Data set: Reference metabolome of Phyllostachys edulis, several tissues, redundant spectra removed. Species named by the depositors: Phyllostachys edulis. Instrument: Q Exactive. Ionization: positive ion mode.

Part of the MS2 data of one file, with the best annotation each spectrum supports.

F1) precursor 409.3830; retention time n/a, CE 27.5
strong (>30%): 81.071 [C6H9+] 95.086 [C7H11+] 109.102 [C8H13+] 137.133 [C10H17+]
medium (5-30%): 57.071 [C4H9+] 67.055 [C5H7+] 69.071 [C5H9+] 71.086 [C5H11+] 93.071 [C7H9+] 107.086 [C8H11+] 121.101 [C9H13+] 123.117 [C9H15+] 135.117 [C10H15+] 409.385 [C30H49+ precursor]
Which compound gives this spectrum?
Ion formula C30H49+; adduct and structure open. Estimated probability 1.00.

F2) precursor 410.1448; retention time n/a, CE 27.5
strong (>30%): 144.081 [C10H10N+] 158.097 [C11H12N+] 186.092 [C12H12NO+] 204.102 [C12H14NO2+] 374.125 [C19H20NO7+ (loss of 2 H2O)] 392.135 [C19H22NO8+ (loss of H2O)]
medium (5-30%): 69.034 [C4H5O+] 85.029 [C4H5O2+] 97.029 [C5H5O2+] 130.065 [C9H8N+] 143.073 [C10H9N+•] 156.081 [C11H10N+] 168.081 [C12H10N+] 184.076 [C12H10NO+]
Best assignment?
Ion formula C19H24NO9+; adduct and structure open. Estimated probability 1.00.

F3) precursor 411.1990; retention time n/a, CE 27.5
strong (>30%): 411.199 [C19H32NaO8+ precursor]
weak (<5%): 145.122 [C8H17O2+] 249.148 [C13H22NaO3+] 367.173 [C17H28NaO7+ (loss of C2H4O)] 393.190 [C19H30NaO7+ (loss of H2O)]
Which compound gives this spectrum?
Ion formula C19H32NaO8+; adduct and structure open. Estimated probability 0.92.
Structure candidates for C19H32O8 [M+Na]+, most likely first: CC(O)CCC1C(COC2OC(CO)C(O)C(O)C2O)=CC(=O)CC1(C)C 0.14; CC(CCC1C2(C)COC1(C)CC(=O)C2)OC1OC(CO)C(O)C(O)C1O 0.04; not listed 0.82

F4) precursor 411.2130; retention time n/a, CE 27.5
strong (>30%): 291.170 [C16H23N2O3+]
medium (5-30%): 110.060 [C6H8NO+] 124.076 [C7H10NO+] 125.084 126.092 [C7H12NO+] 136.076 [C8H10NO+] 138.091 [C8H12NO+] 152.107 [C9H14NO+] 163.039 [C9H7O3+] 166.087 [C9H12NO2+] 188.144 [C13H18N+] 231.150 [C14H19N2O+] 249.160 [C14H21N2O2+] 273.160 [C16H21N2O2+]
What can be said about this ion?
Ion C20H31N2O7+, likely [M+H]+ of C20H30N2O7; structure open. Estimated probability 0.85.

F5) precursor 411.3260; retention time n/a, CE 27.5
strong (>30%): 69.071 [C5H9+] 81.071 [C6H9+] 95.086 [C7H11+] 107.086 [C8H11+] 109.102 [C8H13+] 121.101 [C9H13+] 137.132 [C10H17+] 173.096 [C12H13O+] 191.107 [C12H15O2+] 411.324 [C28H43O2+ precursor]
medium (5-30%): 93.071 [C7H9+] 119.086 [C9H11+] 123.117 [C9H15+] 133.102 [C10H13+]
Best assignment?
Ion formula C28H43O2+; adduct and structure open. Estimated probability 1.00.
Structure candidates for C28H44O3 [M+H-H2O]+, most likely first: Ergosterol peroxide, CC(C)C(C)C=CC(C)C1CCC2C1(C)CCC1C23C=CC2(CC(O)CCC12C)OO3 0.22; not listed 0.78

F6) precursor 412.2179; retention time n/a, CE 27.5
strong (>30%): 57.034 [C3H5O+] 69.034 [C4H5O+] 73.029 [C3H5O2+] 85.029 [C4H5O2+] 97.029 [C5H5O2+] 115.039 [C5H7O3+] 145.050 [C6H9O4+]
medium (5-30%): 61.029 [C2H5O2+] 70.066 109.029 [C6H5O2+] 127.039 [C6H7O3+] 133.050 [C5H9O4+] 152.057 163.060 [C6H11O5+]
What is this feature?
3-Hexenylvicianoside, CCC=CCCOC1OC(COC2OCC(O)C(O)C2O)C(O)C(O)C1O or a close isomer (C17H30O10, [M+NH4]+). Estimated probability 0.94.
Structure candidates for C17H30O10 [M+NH4]+, most likely first: 3-Hexenylvicianoside, CCC=CCCOC1OC(COC2OCC(O)C(O)C2O)C(O)C(O)C1O 0.20; not listed 0.80

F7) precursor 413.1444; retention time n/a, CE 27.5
strong (>30%): 137.060 [C8H9O2+]
medium (5-30%): 69.034 [C4H5O+] 81.034 [C5H5O+] 85.029 [C4H5O2+] 87.008 [C3H3O3+] 97.029 [C5H5O2+] 105.019 [C3H5O4+] 109.029 [C6H5O2+] 122.037 [C7H6O2+•] 127.039 [C6H7O3+] 145.065 [C10H9O+] 175.075 [C11H11O2+] 177.091 [C11H13O2+] 189.091 [C12H13O2+]
Identity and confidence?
Ion C19H25O10+, likely [M+H]+ of C19H24O10; structure open. Estimated probability 0.84.
Structure candidates for C19H24O10 [M+H]+, most likely first: C=CCc1ccc(OC2OC(COC(=O)CC(=O)O)C(O)C(O)C2O)c(OC)c1 0.20; not listed 0.80

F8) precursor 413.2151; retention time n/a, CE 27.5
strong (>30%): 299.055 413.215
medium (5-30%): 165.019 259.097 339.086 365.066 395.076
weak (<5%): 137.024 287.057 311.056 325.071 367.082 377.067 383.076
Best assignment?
No confident match or formula.

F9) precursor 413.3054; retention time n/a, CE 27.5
strong (>30%): 413.306 [C27H41O3+ precursor]
medium (5-30%): 81.071 [C6H9+] 93.070 [C7H9+] 95.086 [C7H11+] 105.070 [C8H9+] 107.086 [C8H11+] 109.102 [C8H13+] 119.086 [C9H11+] 121.101 [C9H13+] 133.101 [C10H13+] 145.101 [C11H13+] 147.117 [C11H15+] 159.117 [C12H15+] 395.295 [C27H39O2+ (loss of H2O)]
Best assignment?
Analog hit: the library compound | COC(=O)C1(C)CCC2(C)CCC3(C)C(=CC(=O)C4C5(C)CCC(=O)C(C)(C)C5CCC43C)C2C1 | [M+H]+ | delta -70.0419 | -C4H6O. That gives C27H40O3 ([M+H]+). Treat the relationship as a lead only.

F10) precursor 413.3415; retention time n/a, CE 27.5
strong (>30%): 81.071 [C6H9+] 95.086 [C7H11+] 137.133 [C10H17+]
medium (5-30%): 67.055 [C5H7+] 69.071 [C5H9+] 93.070 [C7H9+] 105.070 [C8H9+] 107.086 [C8H11+] 109.102 [C8H13+] 121.102 [C9H13+] 123.117 [C9H15+] 135.117 [C10H15+] 149.133 [C11H17+] 413.344 [C28H45O2+ precursor]
What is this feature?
Ion formula C28H45O2+; adduct and structure open. Estimated probability 1.00.

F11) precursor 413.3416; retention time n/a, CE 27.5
strong (>30%): 67.055 [C5H7+] 69.071 [C5H9+] 81.071 [C6H9+] 93.071 [C7H9+] 95.086 [C7H11+] 105.070 [C8H9+] 107.086 [C8H11+] 109.102 [C8H13+] 121.101 [C9H13+] 133.101 [C10H13+] 135.117 [C10H15+] 147.117 [C11H15+] 161.133 [C12H17+] 413.344 [C28H45O2+ precursor]
Best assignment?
Ion formula C28H45O2+; adduct and structure open. Estimated probability 1.00.

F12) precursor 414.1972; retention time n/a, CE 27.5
strong (>30%): 57.034 [C3H5O+] 69.034 [C4H5O+] 73.029 [C3H5O2+] 85.029 [C4H5O2+] 97.029 [C5H5O2+] 115.039 [C5H7O3+] 145.050 [C6H9O4+]
medium (5-30%): 70.066 85.066 [C5H9O+] 127.039 [C6H7O3+] 133.050 [C5H9O4+] 163.039 [C9H7O3+] 163.060 [C6H11O5+] 229.108
Annotation?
Ion C16H32NO11+, likely [M+NH4]+ of C16H28O11; structure open. Estimated probability 0.96.
Structure candidates for C16H28O11 [M+NH4]+, most likely first: CC(C)CC(=O)OC1OC(COC2OCC(O)C(O)C2O)C(O)C(O)C1O (in silico) 0.13; CCC(C)C(=O)OC1OC(COC2OCC(O)C(O)C2O)C(O)C(O)C1O 0.06; not listed 0.81

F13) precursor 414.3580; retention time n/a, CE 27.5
strong (>30%): 69.071 [C5H9+] 104.071 [C4H10NO2+]
medium (5-30%): 55.055 [C4H7+] 57.071 [C4H9+] 71.086 [C5H11+] 81.071 [C6H9+] 83.086 [C6H11+] 85.102 [C6H13+] 97.102 [C7H13+] 102.055 [C4H8NO2+] 111.117 [C8H15+] 293.284 [C20H37O+] 396.348 [C24H46NO3+ (loss of H2O)]
weak (<5%): 95.086 [C7H11+]
What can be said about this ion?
Ion formula C24H48NO4+; adduct and structure open. Class: Carboxylic acids and derivatives. Estimated probability 1.00.

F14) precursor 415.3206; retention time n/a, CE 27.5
strong (>30%): 119.086 [C9H11+]
medium (5-30%): 81.071 [C6H9+] 91.055 [C7H7+] 93.071 [C7H9+] 95.086 [C7H11+] 105.070 [C8H9+] 107.086 [C8H11+] 109.102 [C8H13+] 121.102 [C9H13+] 133.101 [C10H13+] 135.117 [C10H15+] 147.117 [C11H15+] 397.312 415.323 [C27H43O3+ precursor]
What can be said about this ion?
Ion formula C27H43O3+; adduct and structure open. Estimated probability 1.00.

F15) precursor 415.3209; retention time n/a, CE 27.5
strong (>30%): 415.321 [C27H43O3+ precursor]
medium (5-30%): 81.071 [C6H9+] 93.071 [C7H9+] 95.086 [C7H11+] 105.070 [C8H9+] 107.086 [C8H11+] 119.086 [C9H11+] 121.101 [C9H13+] 133.101 [C10H13+] 135.117 [C10H15+] 145.101 [C11H13+] 147.117 [C11H15+] 159.117 [C12H15+] 201.164 [C15H21+]
Best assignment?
Ion formula C27H43O3+; adduct and structure open. Estimated probability 1.00.

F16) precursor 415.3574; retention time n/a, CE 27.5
strong (>30%): 119.086 [C9H11+] 121.065 [C8H9O+] 415.358 [C28H47O2+ precursor]
medium (5-30%): 57.071 [C4H9+] 69.071 [C5H9+] 71.086 [C5H11+] 81.071 [C6H9+] 95.086 [C7H11+] 105.070 [C8H9+] 107.086 [C8H11+] 109.102 [C8H13+] 133.101 [C10H13+] 161.096 [C11H13O+] 397.348 [C28H45O+ (loss of H2O)]
What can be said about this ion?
Ion formula C28H47O2+; adduct and structure open. Class: Steroids and steroid derivatives. Estimated probability 1.00.

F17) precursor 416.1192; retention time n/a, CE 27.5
strong (>30%): 150.055 [C8H8NO2+] 168.066 [C8H10NO3+]
medium (5-30%): 94.066 [C6H8N+] 122.060 [C7H8NO+]
weak (<5%): 67.055 69.034 70.066 85.029 97.029 98.976 106.066 127.039 163.039 237.028
What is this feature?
Ion formula probably C17H22NO11+. Estimated probability 0.57.

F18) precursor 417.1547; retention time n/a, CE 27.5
strong (>30%): 167.070 [C9H11O3+]
medium (5-30%): 117.070 [C9H9+] 123.044 [C7H7O2+] 145.065 [C10H9O+] 173.060 [C11H9O2+] 181.050 [C9H9O4+] 233.081 [C13H13O4+] 387.144 [C21H23O7+ (loss of CH2O)] 417.155 [C22H25O8+ precursor]
weak (<5%): 115.055 155.060 205.086 235.097 [C13H15O4+] 381.096
Best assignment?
Ion formula C22H25O8+; adduct and structure open. Estimated probability 0.99.
Structure candidates for C22H26O9 [M+H-H2O]+, most likely first: Ciwujiatone, COc1cc(C(=O)C2COC(c3cc(OC)c(O)c(OC)c3)C2CO)cc(OC)c1O 0.34; not listed 0.66

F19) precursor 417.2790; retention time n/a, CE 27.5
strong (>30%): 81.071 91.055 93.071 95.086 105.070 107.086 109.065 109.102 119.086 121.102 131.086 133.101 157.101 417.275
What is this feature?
Not annotated.

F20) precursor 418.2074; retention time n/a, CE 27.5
strong (>30%): 91.055 [C7H7+] 93.071 [C7H9+] 107.086 [C8H11+] 135.117 [C10H15+]
medium (5-30%): 79.055 [C6H7+] 81.071 [C6H9+] 85.029 [C4H5O2+] 105.070 [C8H9+] 127.040 [C6H7O3+] 167.071 [C9H11O3+] 168.074 181.050 [C9H9O4+] 284.111 320.133
Annotation?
Ion C19H32NO9+, likely [M+NH4]+ of C19H28O9; structure open. Estimated probability 0.95.

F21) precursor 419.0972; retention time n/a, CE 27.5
strong (>30%): 299.055 [C16H11O6+] 325.070 [C18H13O6+ (loss of C2H6O4)] 329.066 [C17H13O7+ (loss of C3H6O3)] 337.070 [C19H13O6+ (loss of CH6O4)] 353.066 [C19H13O7+ (loss of CH6O3)] 365.066 [C20H13O7+ (loss of 3 H2O)] 383.076 [C20H15O8+ (loss of 2 H2O)]
medium (5-30%): 137.023 [C7H5O3+] 165.018 [C8H5O4+] 297.075 [C17H13O5+] 311.055 [C17H11O6+] 313.071 [C17H13O6+] 401.087 [C20H17O9+ (loss of H2O)] 419.098 [C20H19O10+ precursor]
Which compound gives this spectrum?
Ion formula C20H19O10+; adduct and structure open. Estimated probability 1.00.

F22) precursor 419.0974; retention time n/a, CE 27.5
strong (>30%): 299.055 [C16H11O6+] 300.063 [C16H12O6+•] 329.066 [C17H13O7+ (loss of C3H6O3)] 383.076 [C20H15O8+ (loss of 2 H2O)] 401.087 [C20H17O9+ (loss of H2O)] 419.097 [C20H19O10+ precursor]
medium (5-30%): 137.023 [C7H5O3+] 272.068 [C15H12O5+•] 311.055 [C17H11O6+] 313.071 [C17H13O6+] 327.085 341.065 353.066 [C19H13O7+ (loss of CH6O3)] 359.076
Best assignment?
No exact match. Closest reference: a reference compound, COc1cc(C(=O)O)ccc1OC1OC(COC(=O)c2ccc(O)c(O)c2)C(O)C(O)C1O ([M+H-H2O]+ 449.1078), shifted by -30.0106 (-CH2O). That gives C20H19O10+. The formula is firmer than the structure.

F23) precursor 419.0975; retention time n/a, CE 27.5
strong (>30%): 299.055 [C16H11O6+] 300.063 [C16H12O6+•] 313.071 [C17H13O6+] 329.066 [C17H13O7+ (loss of C3H6O3)] 353.066 [C19H13O7+ (loss of CH6O3)] 383.076 [C20H15O8+ (loss of 2 H2O)] 401.087 [C20H17O9+ (loss of H2O)] 419.098 [C20H19O10+ precursor]
medium (5-30%): 137.024 [C7H5O3+] 311.055 [C17H11O6+] 325.071 [C18H13O6+ (loss of C2H6O4)] 341.066 355.082 359.077
Best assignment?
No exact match. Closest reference: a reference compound, COc1cc(C(=O)O)ccc1OC1OC(COC(=O)c2ccc(O)c(O)c2)C(O)C(O)C1O ([M+H-H2O]+ 449.1078), shifted by -30.0106 (-CH2O). That gives C20H19O10+. The scaffold is a hypothesis.

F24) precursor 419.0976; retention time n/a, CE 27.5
strong (>30%): 255.065 [C15H11O4+] 299.055 [C16H11O6+] 419.098 [C20H19O10+ precursor]
medium (5-30%): 167.071 [C9H11O3+] 181.050 [C9H9O4+] 256.073 [C15H12O4+•] 284.068 [C16H12O5+•] 287.055 [C15H11O6+] 311.055 [C17H11O6+] 312.063 [C17H12O6+•] 315.050 [C16H11O7+] 329.066 [C17H13O7+ (loss of C3H6O3)] 330.074 [C17H14O7+•] 331.081 [C17H15O7+ (loss of C3H4O3)]
Identity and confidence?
Ion formula C20H19O10+; adduct and structure open. Estimated probability 0.95.

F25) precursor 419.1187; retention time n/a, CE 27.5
strong (>30%): 85.029 [C4H5O2+] 107.050 [C7H7O+] 111.044 [C6H7O2+] 127.039 [C6H7O3+] 139.039 [C7H7O3+] 163.039 [C9H7O3+] 171.065 [C8H11O4+]
medium (5-30%): 69.034 [C4H5O+] 81.034 [C5H5O+] 87.008 [C3H3O3+] 97.029 [C5H5O2+] 109.029 [C6H5O2+] 145.050 [C6H9O4+] 195.066 [C10H11O4+]
What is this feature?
Ion C17H23O12+, likely [M+H]+ of C17H22O12; structure open. Estimated probability 0.96.
Structure candidates for C17H22O12 [M+H]+, most likely first: COc1cc(OC2OC(COC(=O)CC(=O)O)C(O)C(O)C2O)cc(OC)c1O (in silico) 0.15; not listed 0.85

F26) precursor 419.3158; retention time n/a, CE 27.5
strong (>30%): 81.071 [C6H9+] 95.086 [C7H11+] 107.086 [C8H11+] 109.101 [C8H13+] 119.086 [C9H11+] 121.101 [C9H13+] 133.101 [C10H13+] 135.117 [C10H15+] 145.101 [C11H13+] 147.117 [C11H15+] 159.117 [C12H15+] 189.164 [C14H21+] 201.164 [C15H21+] 383.294 [C26H39O2+ (loss of 2 H2O)]
Best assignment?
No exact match. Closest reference: Deoxycholic acid, CC(CCC(=O)O)C1CCC2C3CCC4CC(O)CCC4(C)C3CC(O)C12C ([M+H-H2O]+ 375.2894), shifted by +44.0262 (+C2H4O). Ion formula C26H43O4+. The scaffold is a hypothesis.

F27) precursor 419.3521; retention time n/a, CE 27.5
strong (>30%): 153.055 [C8H9O3+] 419.352 [C27H47O3+ precursor]
medium (5-30%): 125.060 [C7H9O2+]
weak (<5%): 55.019 99.045 111.045 141.055 [C7H9O3+]
What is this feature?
Ion C27H47O3+, likely [M+H]+ of C27H46O3; structure open. Estimated probability 0.90.
Structure candidates for C27H46O3 [M+H]+, most likely first: CCCCCCCCCCCCCCCCCCCCC1=CC(=O)C=C(OC)C1=O (in silico) 0.08; COc1c(O)cc(O)cc1CCC(C)CCCC(C)CCCC(C)CCC=C(C)C 0.04; not listed 0.88

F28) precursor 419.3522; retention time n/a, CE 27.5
strong (>30%): 153.055 [C8H9O3+] 419.352 [C27H47O3+ precursor]
medium (5-30%): 125.060 [C7H9O2+]
weak (<5%): 99.045 111.045 141.055 [C7H9O3+]
What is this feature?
Ion C27H47O3+, likely [M+H]+ of C27H46O3; structure open. Estimated probability 0.90.
Structure candidates for C27H46O3 [M+H]+, most likely first: CCCCCCCCCCCCCCCCCCCCC1=CC(=O)C=C(OC)C1=O (in silico) 0.08; COc1c(O)cc(O)cc1CCC(C)CCCC(C)CCCC(C)CCC=C(C)C 0.04; not listed 0.88

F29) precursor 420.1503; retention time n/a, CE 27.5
strong (>30%): 107.050 [C7H7O+] 209.081 [C11H13O4+]
medium (5-30%): 153.055 [C8H9O3+] 227.091 [C11H15O5+]
weak (<5%): 57.034 69.034 81.034 85.029 95.013 108.053 127.039 139.039 141.018 [C6H5O4+] 163.040
Identity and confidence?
Ion C17H26NO11+, likely [M+NH4]+ of C17H22O11; structure open. Class: Organooxygen compounds. Estimated probability 0.99.

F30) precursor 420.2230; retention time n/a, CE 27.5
strong (>30%): 81.071 [C6H9+]
medium (5-30%): 67.055 [C5H7+] 79.055 [C6H7+] 85.029 [C4H5O2+] 95.086 [C7H11+] 97.029 [C5H5O2+] 105.019 [C3H5O4+] 127.039 [C6H7O3+] 137.133 [C10H17+]
weak (<5%): 69.070 [C5H9+] 81.034 [C5H5O+] 87.008 [C3H3O3+] 109.029 145.050 [C6H9O4+]
Annotation?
Ion C19H34NO9+, likely [M+NH4]+ of C19H30O9; structure open. Estimated probability 0.97.
Structure candidates for C19H30O9 [M+NH4]+, most likely first: C=CC(C)(CCC=C(C)C)OC1OC(COC(=O)CC(=O)O)C(O)C(O)C1O 0.44; CC(C)=CCCC(C)=CCOC1OC(COC(=O)CC(=O)O)C(O)C(O)C1O 0.33; not listed 0.23

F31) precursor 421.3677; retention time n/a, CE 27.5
strong (>30%): 93.071 [C7H9+] 95.086 [C7H11+] 403.358 421.369 [C27H49O3+ precursor]
medium (5-30%): 55.055 [C4H7+] 67.055 [C5H7+] 69.071 [C5H9+] 81.071 [C6H9+] 83.086 [C6H11+] 91.055 [C7H7+] 109.101 [C8H13+] 111.081 139.076 [C8H11O2+] 153.091 [C9H13O2+]
What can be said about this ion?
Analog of Cholestan-3-One (CC(C)CCCC(C)C1CCC2C3CCC4CC(=O)CCC4(C)C3CCC12C); mass difference +34.0055, +H2O2. So [M+H]+ of C27H48O3. The link is tentative.

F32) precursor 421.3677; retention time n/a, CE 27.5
strong (>30%): 55.055 [C4H7+] 57.071 [C4H9+] 67.055 [C5H7+] 69.071 [C5H9+] 81.071 [C6H9+] 83.050 [C5H7O+] 83.086 [C6H11+] 95.086 [C7H11+] 107.086 [C8H11+] 109.102 [C8H13+] 133.101 [C10H13+] 137.060 [C8H9O2+] 403.359 [C27H47O2+ (loss of H2O)]
medium (5-30%): 375.363 [C26H47O+ (loss of CH2O2)]
What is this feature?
Ion formula C27H49O3+; adduct and structure open. Estimated probability 0.99.

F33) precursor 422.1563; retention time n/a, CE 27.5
strong (>30%): 85.029 [C4H5O2+] 130.065 [C9H8N+] 157.076 [C10H9N2+] 242.093 [C13H12N3O2+] 260.103 [C13H14N3O3+]
medium (5-30%): 69.034 [C4H5O+] 97.029 [C5H5O2+] 97.065 [C6H9O+] 99.056 [C4H7N2O+] 146.060 [C9H8NO+] 163.039 [C9H7O3+] 170.061 [C11H8NO+] 284.104 [C15H14N3O3+] 386.134
What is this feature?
Ion C19H24N3O8+, likely [M+H]+ of C19H23N3O8; structure open. Estimated probability 0.91.
